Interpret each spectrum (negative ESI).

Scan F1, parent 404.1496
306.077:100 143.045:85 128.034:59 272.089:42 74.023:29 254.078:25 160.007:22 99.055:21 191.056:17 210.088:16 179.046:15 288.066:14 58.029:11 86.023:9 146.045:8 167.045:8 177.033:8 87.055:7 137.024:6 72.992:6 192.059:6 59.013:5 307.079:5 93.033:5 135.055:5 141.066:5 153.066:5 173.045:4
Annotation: Likely formula C16H27N3O7S ([M-H]-, ion C16H26N3O7S-). Confidence 0.97. CE 27.5.
Candidates for C16H27N3O7S [M-H]-, with the chance of each: CCCC(CC=O)SCC(NC(=O)CCC(N)C(=O)O)C(=O)NCC(=O)O, p=20%; not listed, p=80%
Peak assignments: 128.034 C5H6NO3-; 137.024 C7H5O3-; 143.045 C5H7N2O3-; 153.066 C7H9N2O2-; 160.007 C5H6NO3S-; 167.045 C7H7N2O3-; 173.045 C7H9O5-; 179.046 C8H7N2O3-; 191.056 C7H11O6-; 210.088 C9H12N3O3-; 254.078 C10H12N3O5-; 272.089 C10H14N3O6-; 288.066 C10H14N3O5S-; 306.077 C10H16N3O6S- (C6H10O lost)

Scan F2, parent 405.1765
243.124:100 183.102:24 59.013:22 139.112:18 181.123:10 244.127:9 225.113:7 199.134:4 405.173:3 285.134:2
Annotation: Likely formula C18H30O10 ([M-H]-, ion C18H29O10-). Confidence 0.97. CE 27.5.
Peak assignments: 139.112 C9H15O-; 181.123 C11H17O2-; 183.102 C10H15O3-; 225.113 C12H17O4-; 243.124 C12H19O5-; 405.173 C18H29O10- precursor

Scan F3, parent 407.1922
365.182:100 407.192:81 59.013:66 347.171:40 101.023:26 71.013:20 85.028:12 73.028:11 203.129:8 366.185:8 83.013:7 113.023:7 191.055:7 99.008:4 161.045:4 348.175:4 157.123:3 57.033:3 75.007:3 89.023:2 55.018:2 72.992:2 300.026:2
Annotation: Ion formula C18H31O10-; adduct and structure open. Confidence 0.99. CE 27.5.
Peak assignments: 191.055 C7H11O6-; 203.129 C10H19O4-; 347.171 C16H27O8- (C2H4O2 lost); 365.182 C16H29O9- (C2H2O lost); 407.192 C18H31O10- precursor

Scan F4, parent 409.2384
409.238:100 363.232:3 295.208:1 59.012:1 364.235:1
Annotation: Ion formula C26H33O4-; adduct and structure open. Confidence 1.00. CE 27.5.
Peak assignments: 295.208 C21H27O-; 363.232 C25H31O2- (CH2O2 lost); 409.238 C26H33O4- precursor

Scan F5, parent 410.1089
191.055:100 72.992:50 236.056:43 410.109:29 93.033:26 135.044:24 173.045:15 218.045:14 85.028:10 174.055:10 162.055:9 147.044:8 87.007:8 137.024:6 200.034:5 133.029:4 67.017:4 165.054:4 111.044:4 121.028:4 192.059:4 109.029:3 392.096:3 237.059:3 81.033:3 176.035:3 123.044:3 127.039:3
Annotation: Likely formula C18H21NO10 ([M-H]-, ion C18H20NO10-). Confidence 0.99. CE 27.5.
Peak assignments: 133.029 C8H5O2-; 135.044 C8H7O2-; 137.024 C7H5O3-; 173.045 C7H9O5-; 191.055 C7H11O6-; 218.045 C11H8NO4-; 236.056 C11H10NO5-; 410.109 C18H20NO10- precursor

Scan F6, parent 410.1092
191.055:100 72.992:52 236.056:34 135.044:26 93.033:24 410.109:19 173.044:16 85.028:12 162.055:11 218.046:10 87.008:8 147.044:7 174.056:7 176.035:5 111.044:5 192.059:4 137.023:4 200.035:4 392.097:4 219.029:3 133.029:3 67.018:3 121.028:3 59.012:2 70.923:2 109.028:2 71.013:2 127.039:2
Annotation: Likely formula C18H21NO10 ([M-H]-, ion C18H20NO10-). Confidence 0.99. CE 27.5.
Peak assignments: 135.044 C8H7O2-; 147.044 C9H7O2-; 174.056 C10H8NO2-; 176.035 C9H6NO3-; 191.055 C7H11O6-; 218.046 C11H8NO4-; 236.056 C11H10NO5-; 410.109 C18H20NO10- precursor

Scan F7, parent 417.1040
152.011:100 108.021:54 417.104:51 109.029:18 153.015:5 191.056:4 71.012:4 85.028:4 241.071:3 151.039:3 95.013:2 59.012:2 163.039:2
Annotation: No confident match or formula. CE 27.5.

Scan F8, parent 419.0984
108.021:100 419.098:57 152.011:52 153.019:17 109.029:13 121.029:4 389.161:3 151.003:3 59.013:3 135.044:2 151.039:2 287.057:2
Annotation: Unknown. CE 27.5.

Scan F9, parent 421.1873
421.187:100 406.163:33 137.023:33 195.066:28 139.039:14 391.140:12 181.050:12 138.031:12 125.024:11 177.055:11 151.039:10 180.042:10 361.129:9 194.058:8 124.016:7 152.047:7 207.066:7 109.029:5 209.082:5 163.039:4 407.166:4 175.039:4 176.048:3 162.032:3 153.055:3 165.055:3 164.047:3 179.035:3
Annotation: Likely formula C22H30O8 ([M-H]-, ion C22H29O8-). Confidence 0.98. CE 27.5.
Candidates for C22H30O8 [M-H]-, with the chance of each: 5,5'-Dimethoxysecoisolariciresinol, COc1cc(CC(CO)C(CO)Cc2cc(OC)c(O)c(OC)c2)cc(OC)c1O, p=20%; COCC(Cc1cc(OC)c(O)c(OC)c1)C(CO)Cc1cc(O)c(O)c(OC)c1 (in silico), p=3%; not listed, p=77%
Peak assignments: 109.029 C6H5O2-; 125.024 C6H5O3-; 137.023 C7H5O3-; 138.031 C7H6O3-•; 139.039 C7H7O3-; 151.039 C8H7O3-; 152.047 C8H8O3-•; 153.055 C8H9O3-; 163.039 C9H7O3-; 165.055 C9H9O3-; 175.039 C10H7O3-; 177.055 C10H9O3-; 179.035 C9H7O4-; 180.042 C9H8O4-•; 181.050 C9H9O4-; 194.058 C10H10O4-•; 195.066 C10H11O4-; 207.066 C11H11O4-; 209.082 C11H13O4-; 361.129 C19H21O7- (C3H8O lost); 391.140 C20H23O8- (C2H6 lost); 406.163 C21H26O8-•; 421.187 C22H29O8- precursor

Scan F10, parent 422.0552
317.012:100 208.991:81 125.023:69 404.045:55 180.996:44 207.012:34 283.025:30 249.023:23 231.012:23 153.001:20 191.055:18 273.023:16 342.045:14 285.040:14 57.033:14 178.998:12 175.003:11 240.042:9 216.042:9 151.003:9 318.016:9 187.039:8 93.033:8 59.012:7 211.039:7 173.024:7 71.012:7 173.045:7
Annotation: Likely formula C18H17NO9S ([M-H]-, ion C18H16NO9S-). Confidence 0.98. CE 27.5.
Candidates for C18H17NO9S [M-H]-, with the chance of each: NC(CSc1c(C2Oc3cc(O)cc(O)c3C(=O)C2O)ccc(O)c1O)C(=O)O (in silico), p=11%; not listed, p=89%
Peak assignments: 173.045 C7H9O5-; 180.996 C8H5O3S-; 207.012 C10H7O3S-; 208.991 C9H5O4S-; 211.039 C13H7O3-; 231.012 C12H7O3S-; 249.023 C12H9O4S-; 273.023 C14H9O4S-; 285.040 C15H9O6-; 317.012 C15H9O6S-; 342.045 C17H12NO5S- (CH4O4 lost); 404.045 C18H14NO8S- (H2O lost)

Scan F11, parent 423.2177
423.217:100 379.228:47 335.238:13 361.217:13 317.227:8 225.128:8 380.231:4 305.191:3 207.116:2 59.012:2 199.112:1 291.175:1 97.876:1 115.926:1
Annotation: Likely formula C26H32O5 ([M-H]-, ion C26H31O5-). Confidence 0.94. CE 27.5.
Peak assignments: 225.128 C16H17O-; 305.191 C22H25O-; 317.227 C24H29-; 335.238 C24H31O- (C2O4 lost); 361.217 C25H29O2- (CH2O3 lost); 379.228 C25H31O3- (CO2 lost); 423.217 C26H31O5- precursor

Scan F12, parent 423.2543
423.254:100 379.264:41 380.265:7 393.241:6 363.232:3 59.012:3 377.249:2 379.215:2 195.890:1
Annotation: Ion formula C27H35O4-; adduct and structure open. Confidence 0.99. CE 27.5.
Peak assignments: 363.232 C25H31O2- (C2H4O2 lost); 377.249 C26H33O2- (CH2O2 lost); 379.264 C26H35O2- (CO2 lost); 423.254 C27H35O4- precursor

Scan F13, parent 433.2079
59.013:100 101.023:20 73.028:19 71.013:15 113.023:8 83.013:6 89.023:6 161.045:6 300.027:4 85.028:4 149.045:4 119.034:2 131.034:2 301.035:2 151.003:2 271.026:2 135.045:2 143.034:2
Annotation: No annotation. CE 27.5.

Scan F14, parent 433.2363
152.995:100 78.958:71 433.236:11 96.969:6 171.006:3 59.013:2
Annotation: Likely formula C21H39O7P ([M-H]-, ion C21H38O7P-). Likely class: Glycerophospholipids. Confidence 1.00. CE 27.5.
Peak assignments: 152.995 C3H6O5P-; 433.236 C21H38O7P- precursor

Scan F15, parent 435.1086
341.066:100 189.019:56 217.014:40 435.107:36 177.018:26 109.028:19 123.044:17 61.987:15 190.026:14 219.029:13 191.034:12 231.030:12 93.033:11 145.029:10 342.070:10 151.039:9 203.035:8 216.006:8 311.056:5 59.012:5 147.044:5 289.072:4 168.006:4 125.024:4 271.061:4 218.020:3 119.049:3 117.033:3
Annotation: Ion formula C24H19O8-; adduct and structure open. Likely class: Flavonoids. Confidence 1.00. CE 27.5.
Peak assignments: 123.044 C7H7O2-; 145.029 C9H5O2-; 177.018 C9H5O4-; 191.034 C10H7O4-; 203.035 C11H7O4-; 219.029 C11H7O5-; 231.030 C12H7O5-; 289.072 C15H13O6-; 311.056 C17H11O6-; 341.066 C18H13O7- (C6H6O lost); 435.107 C24H19O8- precursor

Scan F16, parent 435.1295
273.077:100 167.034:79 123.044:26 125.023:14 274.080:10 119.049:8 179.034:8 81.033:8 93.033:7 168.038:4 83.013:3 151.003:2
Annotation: Putatively Phloridzin (C21H24O10, [M-H]-): O=C(CCc1ccc(O)cc1)c1c(O)cc(O)cc1OC1OC(CO)C(O)C(O)C1O Isomers are not excluded. CE 27.5.
Peak assignments: 167.034 C8H7O4-; 179.034 C9H7O4-; 273.077 C15H13O5-

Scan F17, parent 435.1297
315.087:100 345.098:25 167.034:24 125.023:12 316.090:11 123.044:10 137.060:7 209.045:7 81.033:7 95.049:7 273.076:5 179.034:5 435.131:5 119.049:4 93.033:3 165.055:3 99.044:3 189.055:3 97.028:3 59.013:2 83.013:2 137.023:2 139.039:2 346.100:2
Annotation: Putatively Nothofagin (C21H24O10, [M-H]-): O=C(CCc1ccc(O)cc1)c1c(O)cc(O)c(C2OC(CO)C(O)C(O)C2O)c1O A positional isomer or stereoisomer could give the same spectrum. CE 27.5.
Peak assignments: 123.044 C7H7O2-; 165.055 C9H9O3-; 167.034 C8H7O4-; 179.034 C9H7O4-; 189.055 C11H9O3-; 209.045 C10H9O5-; 273.076 C15H13O5- (piece *c1c(O)cc(O)c(C(=O)CCc2ccc(O)cc2)c1O); 315.087 C17H15O6-; 345.098 C18H17O7- (C3H6O3 lost); 435.131 C21H23O10- precursor

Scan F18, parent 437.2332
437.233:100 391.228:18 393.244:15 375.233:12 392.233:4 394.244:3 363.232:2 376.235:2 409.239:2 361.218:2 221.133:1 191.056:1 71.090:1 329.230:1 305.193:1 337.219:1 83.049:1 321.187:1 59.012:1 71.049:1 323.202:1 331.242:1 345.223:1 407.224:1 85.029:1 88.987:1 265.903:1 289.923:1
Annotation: Ion formula C27H33O5-; adduct and structure open. Confidence 0.99. CE 27.5.
Peak assignments: 221.133 C17H17-; 361.218 C25H29O2- (C2H4O3 lost); 363.232 C25H31O2- (C2H2O3 lost); 375.233 C26H31O2- (CH2O3 lost); 391.228 C26H31O3- (CH2O2 lost); 393.244 C26H33O3- (CO2 lost); 409.239 C26H33O4- (CO lost); 437.233 C27H33O5- precursor

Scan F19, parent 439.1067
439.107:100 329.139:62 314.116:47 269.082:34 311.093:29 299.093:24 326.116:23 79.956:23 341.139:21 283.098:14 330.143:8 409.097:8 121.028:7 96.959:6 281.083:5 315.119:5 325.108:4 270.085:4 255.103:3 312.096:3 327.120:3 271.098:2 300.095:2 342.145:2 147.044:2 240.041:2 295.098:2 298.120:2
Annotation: Likely formula C20H24O9S ([M-H]-, ion C20H23O9S-). Confidence 1.00. CE 27.5.
Peak assignments: 255.103 C16H15O3-; 269.082 C16H13O4-; 271.098 C16H15O4-; 281.083 C17H13O4-; 283.098 C17H15O4-; 299.093 C17H15O5-; 311.093 C18H15O5-; 314.116 C18H18O5-•; 325.108 C19H17O5-; 326.116 C19H18O5-•; 329.139 C19H21O5-; 341.139 C20H21O5- (H2O4S lost); 409.097 C19H21O8S- (CH2O lost); 439.107 C20H23O9S- precursor

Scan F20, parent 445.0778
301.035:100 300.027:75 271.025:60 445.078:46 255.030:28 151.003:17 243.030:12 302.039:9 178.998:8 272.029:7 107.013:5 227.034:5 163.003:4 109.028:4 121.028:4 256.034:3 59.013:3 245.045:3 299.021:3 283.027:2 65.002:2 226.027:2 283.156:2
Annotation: Likely formula C21H18O11 ([M-H]-, ion C21H17O11-). Confidence 0.99. CE 27.5.
Peak assignments: 227.034 C13H7O4-; 243.030 C13H7O5-; 300.027 C15H8O7-•; 301.035 C15H9O7-; 445.078 C21H17O11- precursor

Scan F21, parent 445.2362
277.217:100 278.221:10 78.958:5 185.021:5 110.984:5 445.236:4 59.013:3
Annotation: Likely formula C22H39O7P ([M-H]-, ion C22H38O7P-). Confidence 0.98. CE 27.5.
Candidates for C22H39O7P [M-H]-, with the chance of each: CCC=CCC=CCC=CCCCCCCCC(=O)OCC(O)COP(=O)(O)OC (in silico), p=13%; CCC=CCC=CCC=CCCCCCCCC(=O)OC(CO)COP(=O)(O)OC (in silico), p=4%; not listed, p=83%
Peak assignments: 185.021 C4H10O6P-; 277.217 C18H29O2-; 445.236 C22H38O7P- precursor

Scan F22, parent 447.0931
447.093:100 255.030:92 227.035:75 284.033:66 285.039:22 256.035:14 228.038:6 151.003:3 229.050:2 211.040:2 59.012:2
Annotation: Putatively Kaempferol-3-O-glucoside (C21H20O11, [M-H]-): O=c1c(OC2OC(CO)C(O)C(O)C2O)c(-c2ccc(O)cc2)oc2cc(O)cc(O)c12 Regioisomers cannot be ruled out by MS2. CE 27.5.
Peak assignments: 211.040 C13H7O3-; 227.035 C13H7O4-; 229.050 C13H9O4-; 284.033 C15H8O6-•; 285.039 C15H9O6-; 447.093 C21H19O11- precursor

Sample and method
Organism listed for the study: Kadsura longipedunculata
Mass spectrometer: Q Exactive
Study: Reference metabolome of Kadsura longipedunculata, several tissues, redundant spectra removed
